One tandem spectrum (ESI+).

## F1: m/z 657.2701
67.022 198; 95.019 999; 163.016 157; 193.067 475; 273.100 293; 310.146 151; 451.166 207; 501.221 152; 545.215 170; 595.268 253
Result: Formula only (level 4): C32H41FN6O4S2, [M+H]+. Eluted at 309 s.
Annotated peaks: 595.268: C31H40FN6OS2+ (loss of CH2O3); 451.166: C26H28FN2S2+; 273.100: C10H14FN4O4+

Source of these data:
Organism listed for the study: Skin microbe isolates
MS platform: impact HD
Preparation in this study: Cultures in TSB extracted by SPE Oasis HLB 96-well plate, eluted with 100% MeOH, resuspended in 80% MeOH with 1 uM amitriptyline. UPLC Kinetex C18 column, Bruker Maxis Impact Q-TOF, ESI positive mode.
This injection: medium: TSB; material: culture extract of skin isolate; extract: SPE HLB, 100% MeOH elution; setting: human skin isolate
Dataset: Human Skin Microbiome Isolates
Keywords: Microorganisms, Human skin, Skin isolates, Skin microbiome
